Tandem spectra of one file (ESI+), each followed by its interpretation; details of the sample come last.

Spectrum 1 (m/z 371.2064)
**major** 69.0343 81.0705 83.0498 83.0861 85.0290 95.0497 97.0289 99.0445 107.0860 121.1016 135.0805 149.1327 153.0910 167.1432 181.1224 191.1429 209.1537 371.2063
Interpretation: Composition C19H31O7+; not identified further. Confidence 0.99. CE 27.5.
Assigned peaks: 69.0343 = C4H5O+ | 81.0705 = C6H9+ | 83.0498 = C5H7O+ | 83.0861 = C6H11+ | 85.0290 = C4H5O2+ | 95.0497 = C6H7O+ | 97.0289 = C5H5O2+ | 99.0445 = C5H7O2+ | 107.0860 = C8H11+ | 121.1016 = C9H13+ | 135.0805 = C9H11O+ | 149.1327 = C11H17+ | 153.0910 = C9H13O2+ | 167.1432 = C11H19O+ | 181.1224 = C11H17O2+ (C8H14O5 lost) | 191.1429 = C13H19O+ (C6H12O6 lost) | 209.1537 = C13H21O2+ (C6H10O5 lost) | 371.2063 = C19H31O7+ (precursor)

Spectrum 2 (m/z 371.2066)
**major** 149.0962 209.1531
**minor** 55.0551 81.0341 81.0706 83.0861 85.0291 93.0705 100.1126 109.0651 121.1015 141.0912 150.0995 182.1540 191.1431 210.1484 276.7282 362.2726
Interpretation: Composition C19H31O7+; not identified further. Confidence 1.00. CE 27.5.
Assigned peaks: 55.0551 = C4H7+ | 81.0706 = C6H9+ | 85.0291 = C4H5O2+ | 149.0962 = C10H13O+ | 191.1431 = C13H19O+ (C6H12O6 lost) | 209.1531 = C13H21O2+ (C6H10O5 lost)

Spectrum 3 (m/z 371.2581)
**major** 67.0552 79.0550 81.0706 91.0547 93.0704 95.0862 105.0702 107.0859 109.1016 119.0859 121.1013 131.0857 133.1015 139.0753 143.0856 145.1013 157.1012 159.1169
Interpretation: Composition C24H35O3+; not identified further. Confidence 0.99. CE 27.5.
Assigned peaks: 67.0552 = C5H7+ | 79.0550 = C6H7+ | 81.0706 = C6H9+ | 91.0547 = C7H7+ | 93.0704 = C7H9+ | 95.0862 = C7H11+ | 105.0702 = C8H9+ | 107.0859 = C8H11+ | 109.1016 = C8H13+ | 119.0859 = C9H11+ | 121.1013 = C9H13+ | 131.0857 = C10H11+ | 133.1015 = C10H13+ | 139.0753 = C8H11O2+ | 143.0856 = C11H11+ | 145.1013 = C11H13+ | 157.1012 = C12H13+ | 159.1169 = C12H15+

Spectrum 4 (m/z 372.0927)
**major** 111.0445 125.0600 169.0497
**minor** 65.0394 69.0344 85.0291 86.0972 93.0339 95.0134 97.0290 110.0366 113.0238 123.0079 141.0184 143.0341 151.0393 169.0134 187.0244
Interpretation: Precursor ion composition C15H18NO10+; no structure assigned. CE 27.5.
Assigned peaks: 65.0394 = C5H5+ | 69.0344 = C4H5O+ | 85.0291 = C4H5O2+ | 93.0339 = C6H5O+ | 95.0134 = C5H3O2+ | 97.0290 = C5H5O2+ | 111.0445 = C6H7O2+ | 113.0238 = C5H5O3+ | 125.0600 = C7H9O2+ | 141.0184 = C6H5O4+ | 143.0341 = C6H7O4+ | 151.0393 = C8H7O3+ | 169.0134 = C7H5O5+ | 169.0497 = C8H9O4+ | 187.0244 = C7H7O6+ (C8H11NO4 lost)

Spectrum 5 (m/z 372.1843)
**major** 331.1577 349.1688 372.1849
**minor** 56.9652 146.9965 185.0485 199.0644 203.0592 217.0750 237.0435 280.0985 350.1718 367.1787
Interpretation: No confident match or formula. CE 27.5.

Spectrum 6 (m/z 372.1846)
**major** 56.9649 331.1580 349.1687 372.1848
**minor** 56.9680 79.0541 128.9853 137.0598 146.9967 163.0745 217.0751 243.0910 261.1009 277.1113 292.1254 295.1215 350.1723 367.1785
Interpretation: No annotation. CE 27.5.

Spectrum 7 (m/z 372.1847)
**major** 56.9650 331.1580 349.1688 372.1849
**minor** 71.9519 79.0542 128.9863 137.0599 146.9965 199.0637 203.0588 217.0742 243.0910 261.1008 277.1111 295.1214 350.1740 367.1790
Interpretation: No confident match or formula. CE 27.5.

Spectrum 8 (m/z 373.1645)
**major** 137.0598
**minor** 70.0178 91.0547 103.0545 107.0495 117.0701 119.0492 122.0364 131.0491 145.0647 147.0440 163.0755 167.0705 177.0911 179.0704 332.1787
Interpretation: C21H24O6, [M+H]+: Tetrahydrocurcumin or an isomer (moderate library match). COc1cc(CCC(=O)CC(=O)CCc2ccc(O)c(OC)c2)ccc1O. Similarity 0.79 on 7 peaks. CE 27.5.
Assigned peaks: 137.0598 = C8H9O2+ | 163.0755 = C10H11O2+ | 177.0911 = C11H13O2+ (C10H12O4 lost) | 179.0704 = C10H11O3+ (C11H14O3 lost)

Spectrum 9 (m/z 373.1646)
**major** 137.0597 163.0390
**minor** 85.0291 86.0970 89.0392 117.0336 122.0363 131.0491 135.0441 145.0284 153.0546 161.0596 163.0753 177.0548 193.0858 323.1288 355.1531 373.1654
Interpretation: Composition C21H25O6+; not identified further. Confidence 1.00. CE 27.5.
Assigned peaks: 85.0291 = C4H5O2+ | 89.0392 = C7H5+ | 117.0336 = C8H5O+ | 135.0441 = C8H7O2+ | 137.0597 = C8H9O2+ | 145.0284 = C9H5O2+ | 153.0546 = C8H9O3+ | 163.0390 = C9H7O3+ | 163.0753 = C10H11O2+ | 177.0548 = C10H9O3+ (C11H16O3 lost) | 193.0858 = C11H13O3+ (C10H12O3 lost) | 373.1654 = C21H25O6+ (precursor)

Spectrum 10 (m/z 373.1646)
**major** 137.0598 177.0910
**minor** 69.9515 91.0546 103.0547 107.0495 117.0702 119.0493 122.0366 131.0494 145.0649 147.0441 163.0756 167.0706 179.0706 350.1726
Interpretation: [M+H]+ of C21H24O6. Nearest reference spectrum Tetrahydrocurcumin, COc1cc(CCC(=O)CC(=O)CCc2ccc(O)c(OC)c2)ccc1O; the fit is partial, so an isomer is as likely. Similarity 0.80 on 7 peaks. CE 27.5.
Assigned peaks: 137.0598 = C8H9O2+ | 163.0756 = C10H11O2+ | 177.0910 = C11H13O2+ (C10H12O4 lost) | 179.0706 = C10H11O3+ (C11H14O3 lost)

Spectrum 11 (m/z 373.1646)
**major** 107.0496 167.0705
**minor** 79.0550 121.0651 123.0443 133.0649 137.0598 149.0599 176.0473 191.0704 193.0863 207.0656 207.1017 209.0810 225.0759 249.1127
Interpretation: Composition C21H25O6+; not identified further. Confidence 0.99. CE 27.5.
Assigned peaks: 107.0496 = C7H7O+ | 123.0443 = C7H7O2+ | 133.0649 = C9H9O+ | 137.0598 = C8H9O2+ | 167.0705 = C9H11O3+ | 191.0704 = C11H11O3+ (C10H14O3 lost) | 193.0863 = C11H13O3+ (C10H12O3 lost) | 207.0656 = C11H11O4+ (C10H14O2 lost) | 207.1017 = C12H15O3+ (C9H10O3 lost) | 209.0810 = C11H13O4+ (C10H12O2 lost)

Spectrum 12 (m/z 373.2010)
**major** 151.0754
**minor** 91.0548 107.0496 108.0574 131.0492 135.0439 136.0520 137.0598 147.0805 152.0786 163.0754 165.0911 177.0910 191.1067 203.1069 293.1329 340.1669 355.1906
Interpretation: Composition C22H29O5+; not identified further. Confidence 1.00. CE 27.5.
Assigned peaks: 91.0548 = C7H7+ | 107.0496 = C7H7O+ | 137.0598 = C8H9O2+ | 147.0805 = C10H11O+ | 151.0754 = C9H11O2+ | 163.0754 = C10H11O2+ | 165.0911 = C10H13O2+ | 177.0910 = C11H13O2+ (C11H16O3 lost) | 340.1669 = C21H24O4+• | 355.1906 = C22H27O4+ (H2O lost)

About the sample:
Source given for the study: Musa balbisiana
MS platform: Q Exactive
Data set: Reference metabolome of Musa balbisiana, several tissues, redundant spectra removed
